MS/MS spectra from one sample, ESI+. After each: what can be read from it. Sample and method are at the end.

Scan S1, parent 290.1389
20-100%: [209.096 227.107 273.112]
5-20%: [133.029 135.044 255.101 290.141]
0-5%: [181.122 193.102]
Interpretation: C16H20NO4+; most likely C16H16O4 as [M+NH4]+. No structure assigned. Observed at 7.3 min.
Fragment ions: m/z 133.029 C8H5O2+ | m/z 135.044 C8H7O2+ | m/z 181.122 C11H17O2+ | m/z 209.096 C15H13O+ | m/z 227.107 C15H15O2+ | m/z 255.101 C16H15O3+ | m/z 273.112 C16H17O4+ | m/z 290.141 C16H20NO4+ (precursor)

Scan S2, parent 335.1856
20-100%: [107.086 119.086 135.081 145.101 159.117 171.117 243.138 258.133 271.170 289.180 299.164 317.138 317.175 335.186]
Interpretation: Composition C19H27O5+; not identified further. Observed at 7.4 min.
Fragment ions: m/z 107.086 C8H11+ | m/z 119.086 C9H11+ | m/z 135.081 C9H11O+ | m/z 145.101 C11H13+ | m/z 159.117 C12H15+ | m/z 171.117 C13H15+ | m/z 243.138 C16H19O2+ | m/z 271.170 C18H23O2+ | m/z 289.180 C18H25O3+ | m/z 299.164 C19H23O3+ | m/z 317.175 C19H25O4+ | m/z 335.186 C19H27O5+ (precursor)

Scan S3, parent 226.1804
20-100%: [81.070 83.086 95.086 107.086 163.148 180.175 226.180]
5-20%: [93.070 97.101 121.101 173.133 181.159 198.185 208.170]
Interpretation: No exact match. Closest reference: Brassylic acid, O=C(O)CCCCCCCCCCCC(=O)O ([M+H-H2O]+ 227.1642), shifted by -0.9840 (+HN -O). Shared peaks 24, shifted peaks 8. Ion formula C13H24NO2+. Likely change: O replaced by NH (such as acid to amide). The formula is firmer than the structure. Observed at 7.4 min.
Fragment ions: m/z 81.070 C6H9+ | m/z 83.086 C6H11+ | m/z 93.070 C7H9+ | m/z 95.086 C7H11+ | m/z 97.101 C7H13+ | m/z 107.086 C8H11+ | m/z 121.101 C9H13+ | m/z 163.148 C12H19+ | m/z 173.133 C13H17+ | m/z 180.175 C12H22N+ | m/z 181.159 C12H21O+ | m/z 208.170 C13H22NO+ | m/z 226.180 C13H24NO2+ (precursor)

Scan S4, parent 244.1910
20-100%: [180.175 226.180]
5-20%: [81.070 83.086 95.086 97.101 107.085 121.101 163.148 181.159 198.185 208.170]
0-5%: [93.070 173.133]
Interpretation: C13H26NO3+; most likely C13H25NO3 as [M+H]+. No structure assigned. Likely class: Fatty Acyls. Observed at 7.4 min.
Structure candidates for C13H25NO3 [M+H]+, most likely first: 13-amino-13-oxotridecanoic acid, NC(=O)CCCCCCCCCCCC(=O)O (in silico): 21% | none of these: 79%
Fragment ions: m/z 81.070 C6H9+ | m/z 83.086 C6H11+ | m/z 95.086 C7H11+ | m/z 97.101 C7H13+ | m/z 107.085 C8H11+ | m/z 121.101 C9H13+ | m/z 163.148 C12H19+ | m/z 173.133 C13H17+ | m/z 180.175 C12H22N+ | m/z 181.159 C12H21O+ | m/z 198.185 C12H24NO+ | m/z 208.170 C13H22NO+ | m/z 226.180 C13H24NO2+

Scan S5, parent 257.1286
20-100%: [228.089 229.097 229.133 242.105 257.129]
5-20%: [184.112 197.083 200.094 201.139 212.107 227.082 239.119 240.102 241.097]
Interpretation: Composition C15H17N2O2+; not identified further. Observed at 7.4 min.
Fragment ions: m/z 184.112 C13H14N+ | m/z 197.083 C13H11NO+• | m/z 200.094 C12H12N2O+• | m/z 201.139 C13H17N2+ | m/z 212.107 C14H14NO+ | m/z 227.082 C13H11N2O2+ | m/z 228.089 C13H12N2O2+• | m/z 229.097 C13H13N2O2+ | m/z 229.133 C14H17N2O+ | m/z 239.119 C15H15N2O+ | m/z 240.102 C15H14NO2+ | m/z 241.097 C14H13N2O2+ | m/z 242.105 C14H14N2O2+• | m/z 257.129 C15H17N2O2+ (precursor)

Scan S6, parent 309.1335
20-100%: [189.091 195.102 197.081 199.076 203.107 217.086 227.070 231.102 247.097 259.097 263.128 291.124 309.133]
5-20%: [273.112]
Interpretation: C16H21O6+; most likely C16H20O6 as [M+H]+. No structure assigned. Likely class: Prenol lipids. Observed at 7.4 min.
Structure candidates for C16H20O6 [M+H]+, most likely first: COC1=C(OC)C(=O)C(CCC2(C)CCC(=O)O2)=C(C)C1=O: 30% | COC1=C(OC)C(=O)C(CC=C(C)CCC(=O)O)=C(C)C1=O: 17% | COCC12C(=O)C(OC)=CC(=O)C1CC=C(C)C2CC(=O)O: 9% | C=CCC1=C(C(C)(C)CC(=O)O)C(=O)C(OC)=C(OC)C1=O: 4% | none of these: 40%
Fragment ions: m/z 189.091 C12H13O2+ | m/z 195.102 C11H15O3+ | m/z 197.081 C10H13O4+ | m/z 199.076 C13H11O2+ | m/z 203.107 C13H15O2+ | m/z 217.086 C13H13O3+ | m/z 227.070 C14H11O3+ | m/z 231.102 C14H15O3+ | m/z 247.097 C14H15O4+ | m/z 259.097 C15H15O4+ | m/z 263.128 C15H19O4+ | m/z 273.112 C16H17O4+ | m/z 291.124 C16H19O5+ | m/z 309.133 C16H21O6+ (precursor)

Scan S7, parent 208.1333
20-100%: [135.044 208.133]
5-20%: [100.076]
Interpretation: Composition C12H18NO2+; not identified further. Likely class: Benzene and substituted derivatives. Observed at 7.4 min.
Fragment ions: m/z 100.076 C5H10NO+ | m/z 135.044 C8H7O2+ | m/z 208.133 C12H18NO2+ (precursor)

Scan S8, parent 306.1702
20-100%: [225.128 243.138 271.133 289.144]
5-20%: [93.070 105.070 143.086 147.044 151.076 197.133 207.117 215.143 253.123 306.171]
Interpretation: C17H24NO4+; most likely C17H20O4 as [M+NH4]+. No structure assigned. Observed at 7.4 min.
Fragment ions: m/z 93.070 C7H9+ | m/z 105.070 C8H9+ | m/z 143.086 C11H11+ | m/z 147.044 C9H7O2+ | m/z 151.076 C9H11O2+ | m/z 197.133 C15H17+ | m/z 207.117 C16H15+ | m/z 215.143 C15H19O+ | m/z 225.128 C16H17O+ | m/z 243.138 C16H19O2+ | m/z 253.123 C17H17O2+ | m/z 271.133 C17H19O3+ | m/z 289.144 C17H21O4+ | m/z 306.171 C17H24NO4+ (precursor)

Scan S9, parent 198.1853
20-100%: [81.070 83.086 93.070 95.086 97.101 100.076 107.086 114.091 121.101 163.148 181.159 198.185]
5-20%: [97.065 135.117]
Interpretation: Level 3: related to the [M+H-H2O]+ ion of 3-hydroxylauric acid, CCCCCCCCCC(O)CC(=O)O, with +HN -O (-0.9840 Da). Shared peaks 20, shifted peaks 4. That gives C12H24NO+. Most simply O replaced by NH (such as acid to amide), position undetermined. Treat the relationship as a lead only. Observed at 7.5 min.
Fragment ions: m/z 81.070 C6H9+ | m/z 83.086 C6H11+ | m/z 93.070 C7H9+ | m/z 95.086 C7H11+ | m/z 97.065 C6H9O+ | m/z 97.101 C7H13+ | m/z 100.076 C5H10NO+ | m/z 107.086 C8H11+ | m/z 114.091 C6H12NO+ | m/z 121.101 C9H13+ | m/z 135.117 C10H15+ | m/z 163.148 C12H19+ | m/z 181.159 C12H21O+ | m/z 198.185 C12H24NO+ (precursor)

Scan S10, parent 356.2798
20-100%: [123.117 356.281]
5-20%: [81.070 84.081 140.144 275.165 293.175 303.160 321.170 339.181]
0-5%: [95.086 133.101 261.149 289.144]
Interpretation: C20H38NO4+; most likely C20H37NO4 as [M+H]+. No structure assigned. Likely class: Fatty Acyls. Observed at 7.5 min.
Fragment ions: m/z 81.070 C6H9+ | m/z 84.081 C5H10N+ | m/z 95.086 C7H11+ | m/z 123.117 C9H15+ | m/z 133.101 C10H13+ | m/z 140.144 C9H18N+ | m/z 356.281 C20H38NO4+ (precursor)

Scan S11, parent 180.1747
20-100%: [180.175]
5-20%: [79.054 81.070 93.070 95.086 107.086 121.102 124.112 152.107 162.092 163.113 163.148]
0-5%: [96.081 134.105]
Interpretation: Composition C12H22N+; not identified further. Possibly formed in the source. Observed at 7.5 min.
Fragment ions: m/z 79.054 C6H7+ | m/z 81.070 C6H9+ | m/z 93.070 C7H9+ | m/z 95.086 C7H11+ | m/z 96.081 C6H10N+ | m/z 107.086 C8H11+ | m/z 121.102 C9H13+ | m/z 124.112 C8H14N+ | m/z 163.148 C12H19+ | m/z 180.175 C12H22N+ (precursor)

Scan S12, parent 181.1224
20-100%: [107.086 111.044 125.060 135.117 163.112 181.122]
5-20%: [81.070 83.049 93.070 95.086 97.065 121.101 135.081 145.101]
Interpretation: C11H17O2+; most likely C11H16O2 as [M+H]+. No structure assigned. Observed at 7.5 min.
Fragment ions: m/z 81.070 C6H9+ | m/z 83.049 C5H7O+ | m/z 93.070 C7H9+ | m/z 95.086 C7H11+ | m/z 97.065 C6H9O+ | m/z 107.086 C8H11+ | m/z 111.044 C6H7O2+ | m/z 121.101 C9H13+ | m/z 125.060 C7H9O2+ | m/z 135.081 C9H11O+ | m/z 135.117 C10H15+ | m/z 145.101 C11H13+ | m/z 163.112 C11H15O+ | m/z 181.122 C11H17O2+ (precursor)

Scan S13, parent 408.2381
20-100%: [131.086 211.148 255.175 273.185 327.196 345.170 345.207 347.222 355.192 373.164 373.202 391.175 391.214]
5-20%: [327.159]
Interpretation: C22H34NO6+; most likely C22H30O6 as [M+NH4]+. No structure assigned. Observed at 7.5 min.
Fragment ions: m/z 131.086 C10H11+ | m/z 211.148 C16H19+ | m/z 255.175 C18H23O+ | m/z 273.185 C18H25O2+ | m/z 327.159 C20H23O4+ | m/z 327.196 C21H27O3+ | m/z 345.170 C20H25O5+ | m/z 345.207 C21H29O4+ | m/z 347.222 C21H31O4+ | m/z 373.202 C22H29O5+

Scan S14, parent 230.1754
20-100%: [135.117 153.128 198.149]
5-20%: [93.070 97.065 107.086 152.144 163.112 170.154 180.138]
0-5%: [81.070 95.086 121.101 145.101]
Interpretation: C12H24NO3+; most likely C12H23NO3 as [M+H]+. No structure assigned. Likely class: Fatty Acyls. Observed at 7.5 min.
Fragment ions: m/z 81.070 C6H9+ | m/z 93.070 C7H9+ | m/z 95.086 C7H11+ | m/z 97.065 C6H9O+ | m/z 107.086 C8H11+ | m/z 135.117 C10H15+ | m/z 152.144 C10H18N+ | m/z 153.128 C10H17O+ | m/z 163.112 C11H15O+ | m/z 170.154 C10H20NO+ | m/z 180.138 C11H18NO+ | m/z 198.149 C11H20NO2+

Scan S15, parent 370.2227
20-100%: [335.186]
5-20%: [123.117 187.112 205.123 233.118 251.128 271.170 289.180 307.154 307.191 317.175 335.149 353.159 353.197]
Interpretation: C19H32NO6+; most likely C19H28O6 as [M+NH4]+. No structure assigned. Observed at 7.5 min.
Fragment ions: m/z 123.117 C9H15+ | m/z 187.112 C13H15O+ | m/z 205.123 C13H17O2+ | m/z 251.128 C14H19O4+ | m/z 271.170 C18H23O2+ | m/z 289.180 C18H25O3+ | m/z 307.154 C17H23O5+ | m/z 307.191 C18H27O4+ | m/z 317.175 C19H25O4+ | m/z 335.186 C19H27O5+ | m/z 353.197 C19H29O6+

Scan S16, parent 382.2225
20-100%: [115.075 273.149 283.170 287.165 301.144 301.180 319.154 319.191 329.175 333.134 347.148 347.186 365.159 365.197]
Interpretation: C20H32NO6+; most likely C20H28O6 as [M+NH4]+. No structure assigned. Observed at 7.5 min.
Fragment ions: m/z 115.075 C6H11O2+ | m/z 273.149 C17H21O3+ | m/z 283.170 C19H23O2+ | m/z 287.165 C18H23O3+ | m/z 301.144 C18H21O4+ | m/z 301.180 C19H25O3+ | m/z 319.154 C18H23O5+ | m/z 319.191 C19H27O4+ | m/z 329.175 C20H25O4+ | m/z 347.186 C20H27O5+ | m/z 365.197 C20H29O6+

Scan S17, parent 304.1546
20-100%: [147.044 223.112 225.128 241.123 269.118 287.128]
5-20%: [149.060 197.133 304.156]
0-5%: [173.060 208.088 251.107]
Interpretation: C17H22NO4+; most likely C17H18O4 as [M+NH4]+. No structure assigned. Observed at 7.5 min.
Fragment ions: m/z 147.044 C9H7O2+ | m/z 149.060 C9H9O2+ | m/z 197.133 C15H17+ | m/z 223.112 C16H15O+ | m/z 225.128 C16H17O+ | m/z 241.123 C16H17O2+ | m/z 269.118 C17H17O3+ | m/z 287.128 C17H19O4+ | m/z 304.156 C17H22NO4+ (precursor)

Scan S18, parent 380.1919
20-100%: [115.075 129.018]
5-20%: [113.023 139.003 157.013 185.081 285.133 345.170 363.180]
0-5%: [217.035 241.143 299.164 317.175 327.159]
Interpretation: C16H30NO9+; most likely C16H26O9 as [M+NH4]+. No structure assigned. Likely class: Carboxylic acids and derivatives. Observed at 7.6 min.
Fragment ions: m/z 113.023 C5H5O3+ | m/z 115.075 C6H11O2+ | m/z 129.018 C5H5O4+ | m/z 157.013 C6H5O5+ | m/z 185.081 C9H13O4+ | m/z 285.133 C14H21O6+

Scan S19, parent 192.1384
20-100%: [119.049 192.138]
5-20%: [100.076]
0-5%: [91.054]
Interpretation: Best structure, with high confidence: DEET, CCN(CC)C(=O)c1cccc(C)c1 (C12H17NO, [M+H]+). Likely class: Benzene and substituted derivatives. Observed at 7.6 min.
Structure candidates for C12H17NO [M+H]+, most likely first: DEET, CCN(CC)C(=O)c1cccc(C)c1: 94% | none of these: 6%
Fragment ions: m/z 100.076 C5H10NO+ | m/z 119.049 C8H7O+ | m/z 192.138 C12H18NO+ (precursor)

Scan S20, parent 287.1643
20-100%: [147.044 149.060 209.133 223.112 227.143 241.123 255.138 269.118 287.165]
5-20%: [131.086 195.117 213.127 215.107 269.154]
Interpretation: Composition C18H23O3+; not identified further. Observed at 7.6 min.
Fragment ions: m/z 131.086 C10H11+ | m/z 147.044 C9H7O2+ | m/z 149.060 C9H9O2+ | m/z 195.117 C15H15+ | m/z 209.133 C16H17+ | m/z 213.127 C15H17O+ | m/z 215.107 C14H15O2+ | m/z 223.112 C16H15O+ | m/z 227.143 C16H19O+ | m/z 241.123 C16H17O2+ | m/z 255.138 C17H19O2+ | m/z 269.154 C18H21O2+ | m/z 287.165 C18H23O3+ (precursor)

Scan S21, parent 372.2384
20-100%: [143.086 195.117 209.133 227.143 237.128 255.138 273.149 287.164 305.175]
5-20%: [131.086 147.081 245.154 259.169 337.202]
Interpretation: C19H34NO6+; most likely C19H30O6 as [M+NH4]+. No structure assigned. Observed at 7.6 min.
Fragment ions: m/z 131.086 C10H11+ | m/z 143.086 C11H11+ | m/z 147.081 C10H11O+ | m/z 195.117 C15H15+ | m/z 209.133 C16H17+ | m/z 227.143 C16H19O+ | m/z 245.154 C16H21O2+ | m/z 255.138 C17H19O2+ | m/z 259.169 C17H23O2+ | m/z 273.149 C17H21O3+ | m/z 287.164 C18H23O3+ | m/z 305.175 C18H25O4+ | m/z 337.202 C19H29O5+

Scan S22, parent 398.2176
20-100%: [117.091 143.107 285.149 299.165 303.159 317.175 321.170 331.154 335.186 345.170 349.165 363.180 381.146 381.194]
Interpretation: C20H32NO7+; most likely C20H28O7 as [M+NH4]+. No structure assigned. Observed at 7.6 min.
Fragment ions: m/z 117.091 C6H13O2+ | m/z 143.107 C8H15O2+ | m/z 285.149 C18H21O3+ | m/z 299.165 C19H23O3+ | m/z 303.159 C18H23O4+ | m/z 317.175 C19H25O4+ | m/z 321.170 C18H25O5+ | m/z 331.154 C19H23O5+ | m/z 335.186 C19H27O5+ | m/z 345.170 C20H25O5+ | m/z 349.165 C19H25O6+ | m/z 363.180 C20H27O6+

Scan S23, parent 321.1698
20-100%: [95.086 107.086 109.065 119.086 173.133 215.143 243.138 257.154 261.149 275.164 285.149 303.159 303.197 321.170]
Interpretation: Composition C18H25O5+; not identified further. Observed at 7.6 min.
Fragment ions: m/z 95.086 C7H11+ | m/z 107.086 C8H11+ | m/z 109.065 C7H9O+ | m/z 119.086 C9H11+ | m/z 173.133 C13H17+ | m/z 215.143 C15H19O+ | m/z 243.138 C16H19O2+ | m/z 257.154 C17H21O2+ | m/z 261.149 C16H21O3+ | m/z 275.164 C17H23O3+ | m/z 285.149 C18H21O3+ | m/z 303.159 C18H23O4+ | m/z 321.170 C18H25O5+ (precursor)

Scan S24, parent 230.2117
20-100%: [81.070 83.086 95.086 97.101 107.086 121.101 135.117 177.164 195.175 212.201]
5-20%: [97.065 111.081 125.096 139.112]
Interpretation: Composition C13H28NO2+; not identified further. Likely class: Fatty Acyls. Observed at 7.6 min.
Fragment ions: m/z 81.070 C6H9+ | m/z 83.086 C6H11+ | m/z 95.086 C7H11+ | m/z 97.065 C6H9O+ | m/z 97.101 C7H13+ | m/z 107.086 C8H11+ | m/z 111.081 C7H11O+ | m/z 121.101 C9H13+ | m/z 125.096 C8H13O+ | m/z 135.117 C10H15+ | m/z 177.164 C13H21+ | m/z 195.175 C13H23O+ | m/z 212.201 C13H26NO+

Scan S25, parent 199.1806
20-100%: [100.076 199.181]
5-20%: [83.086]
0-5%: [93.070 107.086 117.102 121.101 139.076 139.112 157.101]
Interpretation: C11H23N2O+; most likely C11H22N2O as [M+H]+. No structure assigned. Observed at 7.6 min.
Fragment ions: m/z 83.086 C6H11+ | m/z 100.076 C5H10NO+ | m/z 107.086 C8H11+ | m/z 117.102 C5H13N2O+ | m/z 121.101 C9H13+ | m/z 199.181 C11H23N2O+ (precursor)

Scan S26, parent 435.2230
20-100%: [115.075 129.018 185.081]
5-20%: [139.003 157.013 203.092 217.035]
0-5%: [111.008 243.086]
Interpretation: C20H35O10+; most likely C20H34O10 as [M+H]+. No structure assigned. Likely class: Carboxylic acids and derivatives. Observed at 7.7 min.
Fragment ions: m/z 115.075 C6H11O2+ | m/z 129.018 C5H5O4+ | m/z 157.013 C6H5O5+ | m/z 185.081 C9H13O4+ | m/z 203.092 C9H15O5+ | m/z 217.035 C8H9O7+ | m/z 243.086 C11H15O6+

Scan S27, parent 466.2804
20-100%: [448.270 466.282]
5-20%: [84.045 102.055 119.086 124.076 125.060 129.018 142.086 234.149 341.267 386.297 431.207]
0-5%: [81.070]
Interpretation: Composition C25H40NO7+; not identified further. Observed at 7.7 min.
Fragment ions: m/z 81.070 C6H9+ | m/z 84.045 C4H6NO+ | m/z 102.055 C4H8NO2+ | m/z 119.086 C9H11+ | m/z 124.076 C7H10NO+ | m/z 125.060 C7H9O2+ | m/z 129.018 C5H5O4+ | m/z 142.086 C7H12NO2+ | m/z 234.149 C14H20NO2+ | m/z 448.270 C25H38NO6+ | m/z 466.282 C25H40NO7+ (precursor)

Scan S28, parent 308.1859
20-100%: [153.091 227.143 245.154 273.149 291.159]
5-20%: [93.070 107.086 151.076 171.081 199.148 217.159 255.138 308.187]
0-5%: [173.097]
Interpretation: C17H26NO4+; most likely C17H22O4 as [M+NH4]+. No structure assigned. Observed at 7.7 min.
Fragment ions: m/z 93.070 C7H9+ | m/z 107.086 C8H11+ | m/z 151.076 C9H11O2+ | m/z 153.091 C9H13O2+ | m/z 199.148 C15H19+ | m/z 217.159 C15H21O+ | m/z 227.143 C16H19O+ | m/z 245.154 C16H21O2+ | m/z 255.138 C17H19O2+ | m/z 273.149 C17H21O3+ | m/z 291.159 C17H23O4+ | m/z 308.187 C17H26NO4+ (precursor)

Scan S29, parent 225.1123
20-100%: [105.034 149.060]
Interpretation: C12H17O4+; most likely C12H16O4 as [M+H]+. No structure assigned. Likely class: Benzene and substituted derivatives. Observed at 7.7 min.
Structure candidates for C12H16O4 [M+H]+, most likely first: 2-(2-methoxyethoxy)ethyl benzoate, COCCOCCOC(=O)c1ccccc1: 48% | none of these: 52%
Fragment ions: m/z 105.034 C7H5O+ | m/z 149.060 C9H9O2+

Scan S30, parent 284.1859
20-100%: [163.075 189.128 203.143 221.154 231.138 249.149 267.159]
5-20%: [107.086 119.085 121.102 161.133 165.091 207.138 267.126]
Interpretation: C15H26NO4+; most likely C15H22O4 as [M+NH4]+. No structure assigned. Observed at 7.7 min.
Fragment ions: m/z 107.086 C8H11+ | m/z 119.085 C9H11+ | m/z 121.102 C9H13+ | m/z 161.133 C12H17+ | m/z 165.091 C10H13O2+ | m/z 189.128 C13H17O+ | m/z 203.143 C14H19O+ | m/z 207.138 C13H19O2+ | m/z 221.154 C14H21O2+ | m/z 231.138 C15H19O2+ | m/z 249.149 C15H21O3+ | m/z 267.159 C15H23O4+

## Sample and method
Source given for the study: environmental samples
Acquired on: Q Exactive
Study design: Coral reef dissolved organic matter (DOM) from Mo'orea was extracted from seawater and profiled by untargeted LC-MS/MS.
Material: seawater DOM (PPL extract)
Method: Q Exactive LC-MS/MS, PPL extract
Setting: coral reef, Mo'orea
Dataset: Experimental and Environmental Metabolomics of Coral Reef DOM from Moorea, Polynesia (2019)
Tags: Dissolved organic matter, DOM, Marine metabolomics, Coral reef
